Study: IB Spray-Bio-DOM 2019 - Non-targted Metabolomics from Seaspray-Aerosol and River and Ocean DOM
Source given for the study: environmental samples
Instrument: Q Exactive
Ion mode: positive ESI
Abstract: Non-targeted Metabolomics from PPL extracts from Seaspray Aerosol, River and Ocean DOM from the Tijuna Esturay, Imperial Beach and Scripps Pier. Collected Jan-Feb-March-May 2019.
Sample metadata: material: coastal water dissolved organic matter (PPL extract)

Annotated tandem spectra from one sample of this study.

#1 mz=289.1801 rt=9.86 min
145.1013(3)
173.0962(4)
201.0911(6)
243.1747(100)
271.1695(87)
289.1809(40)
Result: Ion formula C18H25O3+; adduct and structure open. Confidence 1.00.
Peaks: 289.1809 precursor; 271.1695 C18H23O2+ loss of H2O; 243.1747 C17H23O+ loss of CH2O2; 201.0911 C13H13O2+ loss of C5H12O

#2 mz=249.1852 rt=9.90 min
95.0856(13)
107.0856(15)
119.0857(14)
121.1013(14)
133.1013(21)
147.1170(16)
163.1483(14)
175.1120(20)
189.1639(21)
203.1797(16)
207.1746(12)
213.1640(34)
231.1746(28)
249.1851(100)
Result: Ion formula C16H25O2+; adduct and structure open. Confidence 1.00.
Peaks: 249.1851 precursor; 231.1746 C16H23O+ loss of H2O; 213.1640 C16H21+ loss of 2 H2O; 207.1746 C14H23O+ loss of C2H2O; 203.1797 C15H23+ loss of CH2O2; 189.1639 C14H21+ loss of C2H4O2; 175.1120 C12H15O+ loss of C4H10O; 163.1483 C12H19+ loss of C4H6O2; 147.1170 C11H15+; 121.1013 C9H13+; 119.0857 C9H11+; 107.0856 C8H11+; 95.0856 C7H11+

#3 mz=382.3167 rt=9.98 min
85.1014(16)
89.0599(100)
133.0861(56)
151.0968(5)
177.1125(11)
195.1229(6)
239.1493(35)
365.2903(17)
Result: Ion C19H44NO6+, likely [M+NH4]+ of C19H40O6; structure open. Class: Organooxygen compounds. Confidence 1.00.
Peaks: 365.2903 C19H41O6+ loss of NH3; 239.1493 C10H23O6+; 195.1229 C8H19O5+; 177.1125 C8H17O4+; 151.0968 C6H15O4+; 89.0599 C4H9O2+; 85.1014 C6H13+
Candidates for C19H40O6 [M+NH4]+, with the chance of each: 3,6,9,12,15-Pentaoxatetracosan-1-ol, CCCCCCCCCOCCOCCOCCOCCOCCO 0.30; CC(C)CCCCCCOCCOCCOCCOCCOCCO 0.05; CCCCCC(C)CCOCCOCCOCCOCCOCCO 0.03; other 0.62

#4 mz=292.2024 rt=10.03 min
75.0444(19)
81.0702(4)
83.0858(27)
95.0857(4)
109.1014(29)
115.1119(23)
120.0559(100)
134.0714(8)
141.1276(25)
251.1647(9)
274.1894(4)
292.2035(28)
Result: Ion C16H26N3O2+, likely [M+H]+ of C16H25N3O2; structure open. Confidence 0.76.
Peaks: 292.2035 precursor; 141.1276 C9H17O+; 134.0714 C7H8N3+; 120.0559 C6H6N3+; 115.1119 C7H15O+; 109.1014 C8H13+; 95.0857 C7H11+; 83.0858 C6H11+; 75.0444 C3H7O2+

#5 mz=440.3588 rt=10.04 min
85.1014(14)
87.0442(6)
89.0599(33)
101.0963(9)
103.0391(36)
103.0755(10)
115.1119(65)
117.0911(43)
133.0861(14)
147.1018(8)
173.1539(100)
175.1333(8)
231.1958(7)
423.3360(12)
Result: Ion C22H50NO7+, likely [M+NH4]+ of C22H46O7; structure open. Class: Organooxygen compounds. Confidence 0.96.
Peaks: 231.1958 C13H27O3+; 175.1333 C9H19O3+; 173.1539 C10H21O2+; 147.1018 C7H15O3+; 117.0911 C6H13O2+; 115.1119 C7H15O+; 103.0755 C5H11O2+; 103.0391 C4H7O3+; 101.0963 C6H13O+; 89.0599 C4H9O2+; 87.0442 C4H7O2+; 85.1014 C6H13+
Candidates for C22H46O7 [M+NH4]+, with the chance of each: CCCCOCC(C)OCC(C)OCC(C)OCC(C)OCC(C)OCC(C)O 0.24; CCCCOC(C)COC(C)COC(C)COC(C)COC(C)COC(C)CO 0.07; other 0.69

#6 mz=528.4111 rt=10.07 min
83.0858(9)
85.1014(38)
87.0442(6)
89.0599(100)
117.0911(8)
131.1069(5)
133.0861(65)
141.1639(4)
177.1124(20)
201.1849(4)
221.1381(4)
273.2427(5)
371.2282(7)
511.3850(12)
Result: Ion C26H58NO9+, likely [M+NH4]+ of C26H54O9; structure open. Confidence 0.99.
Peaks: 511.3850 C26H55O9+ loss of NH3; 371.2282 C16H35O9+; 273.2427 C16H33O3+; 201.1849 C12H25O2+; 177.1124 C8H17O4+; 131.1069 C7H15O2+; 117.0911 C6H13O2+; 89.0599 C4H9O2+; 87.0442 C4H7O2+; 85.1014 C6H13+; 83.0858 C6H11+
Candidates for C26H54O9 [M+NH4]+, with the chance of each: CCCCCCCCCCOCCOCCOCCOCCOCCOCCOCCOCCO 0.46; CC(C)CCCCCCCOCCOCCOCCOCCOCCOCCOCCOCCO 0.05; other 0.49

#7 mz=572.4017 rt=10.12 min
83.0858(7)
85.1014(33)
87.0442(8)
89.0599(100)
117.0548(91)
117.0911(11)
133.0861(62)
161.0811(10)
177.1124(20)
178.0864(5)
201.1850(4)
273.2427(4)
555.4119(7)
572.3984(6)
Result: Ion C27H58NO11+, likely [M+NH4]+ of C27H54O11; structure open. Confidence 0.94.
Peaks: 572.3984 precursor; 273.2427 C16H33O3+; 201.1850 C12H25O2+; 178.0864 C10H12NO2+; 177.1124 C8H17O4+; 161.0811 C7H13O4+; 117.0911 C6H13O2+; 117.0548 C5H9O3+; 89.0599 C4H9O2+; 87.0442 C4H7O2+; 85.1014 C6H13+; 83.0858 C6H11+
Candidates for C27H54O11 [M+NH4]+, with the chance of each: CCCCCCCCOCCOCCOCCOCCOCCOCCOCCOCCOCC(=O)OC 0.07; CCCCCCCCOCCOCCOCCOCCOCCOCCOCCOCCOCCC(=O)O 0.04; other 0.89

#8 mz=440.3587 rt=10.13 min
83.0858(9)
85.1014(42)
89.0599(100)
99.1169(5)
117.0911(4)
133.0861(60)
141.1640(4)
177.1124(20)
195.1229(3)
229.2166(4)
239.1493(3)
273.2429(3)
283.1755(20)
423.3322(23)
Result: Ion C22H50NO7+, likely [M+NH4]+ of C22H46O7; structure open. Class: Organooxygen compounds. Confidence 0.99.
Peaks: 423.3322 C22H47O7+ loss of NH3; 283.1755 C12H27O7+; 229.2166 C14H29O2+; 177.1124 C8H17O4+; 141.1640 C10H21+; 99.1169 C7H15+; 89.0599 C4H9O2+; 85.1014 C6H13+; 83.0858 C6H11+
Candidates for C22H46O7 [M+NH4]+, with the chance of each: CCCCCCCCCCOCCOCCOCCOCCOCCOCCO 0.45; CC(C)CCCCCCCOCCOCCOCCOCCOCCOCCO 0.06; other 0.49

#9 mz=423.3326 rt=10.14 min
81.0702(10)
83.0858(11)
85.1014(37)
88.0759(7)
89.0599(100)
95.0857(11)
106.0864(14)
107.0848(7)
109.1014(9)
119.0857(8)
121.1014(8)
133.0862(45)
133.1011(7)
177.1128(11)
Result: Ion formula C22H47O7+; adduct and structure open. This ion alone may not settle the call. Confidence 0.91.
Peaks: 177.1128 C8H17O4+; 121.1014 C9H13+; 119.0857 C9H11+; 109.1014 C8H13+; 107.0848 C8H11+; 95.0857 C7H11+; 89.0599 C4H9O2+; 85.1014 C6H13+; 83.0858 C6H11+; 81.0702 C6H9+

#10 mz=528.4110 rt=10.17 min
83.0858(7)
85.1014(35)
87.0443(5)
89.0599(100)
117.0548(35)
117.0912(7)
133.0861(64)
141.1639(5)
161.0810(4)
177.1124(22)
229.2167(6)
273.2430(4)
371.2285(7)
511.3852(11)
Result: Ion C26H58NO9+, likely [M+NH4]+ of C26H54O9; structure open. Confidence 0.98.
Peaks: 511.3852 C26H55O9+ loss of NH3; 371.2285 C16H35O9+; 273.2430 C16H33O3+; 229.2167 C14H29O2+; 177.1124 C8H17O4+; 141.1639 C10H21+; 117.0912 C6H13O2+; 117.0548 C5H9O3+; 89.0599 C4H9O2+; 87.0443 C4H7O2+; 85.1014 C6H13+; 83.0858 C6H11+
Candidates for C26H54O9 [M+NH4]+, with the chance of each: CCCCCCCCCCOCCOCCOCCOCCOCCOCCOCCOCCO 0.46; CC(C)CCCCCCCOCCOCCOCCOCCOCCOCCOCCOCCO 0.05; other 0.49

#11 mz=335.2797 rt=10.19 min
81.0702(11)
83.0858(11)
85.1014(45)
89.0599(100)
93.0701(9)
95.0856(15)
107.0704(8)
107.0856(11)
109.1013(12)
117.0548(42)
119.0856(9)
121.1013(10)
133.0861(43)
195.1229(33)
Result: Ion C18H39O5+, likely [M+H]+ of C18H38O5; structure open. Confidence 0.93.
Peaks: 195.1229 C8H19O5+; 121.1013 C9H13+; 119.0856 C9H11+; 117.0548 C5H9O3+; 109.1013 C8H13+; 107.0856 C8H11+; 107.0704 C4H11O3+; 95.0856 C7H11+; 93.0701 C7H9+; 85.1014 C6H13+; 83.0858 C6H11+; 81.0702 C6H9+
Candidates for C18H38O5 [M+H]+, with the chance of each: 2-[2-[2-(2-decoxyethoxy)ethoxy]ethoxy]ethanol, CCCCCCCCCCOCCOCCOCCOCCO 0.30; 2-[2-[2-[2-(3-methylnonoxy)ethoxy]ethoxy]ethoxy]ethanol, CCCCCCC(C)CCOCCOCCOCCOCCO 0.07; 2-[2-[2-[2-(8-methylnonoxy)ethoxy]ethoxy]ethoxy]ethanol, CC(C)CCCCCCCOCCOCCOCCOCCO 0.06; 2-[2-[2-[2-(7-methylnonoxy)ethoxy]ethoxy]ethoxy]ethanol, CCC(C)CCCCCCOCCOCCOCCOCCO 0.03; other 0.54

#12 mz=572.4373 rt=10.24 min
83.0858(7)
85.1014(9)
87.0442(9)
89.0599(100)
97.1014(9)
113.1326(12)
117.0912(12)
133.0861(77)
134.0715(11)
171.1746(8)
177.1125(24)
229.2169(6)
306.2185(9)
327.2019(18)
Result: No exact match. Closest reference: Polidocanol, CCCCCCCCCCCCOCCOCCOCCOCCOCCOCCOCCOCCOCCO ([M+NH4]+ 600.4681), shifted by -28.0313 (-C2H4). So [M+NH4]+ of C28H58O10. Treat the relationship as a lead only.
Peaks: 327.2019 C14H31O8+; 229.2169 C14H29O2+; 177.1125 C8H17O4+; 117.0912 C6H13O2+; 113.1326 C8H17+; 97.1014 C7H13+; 89.0599 C4H9O2+; 87.0442 C4H7O2+; 85.1014 C6H13+; 83.0858 C6H11+
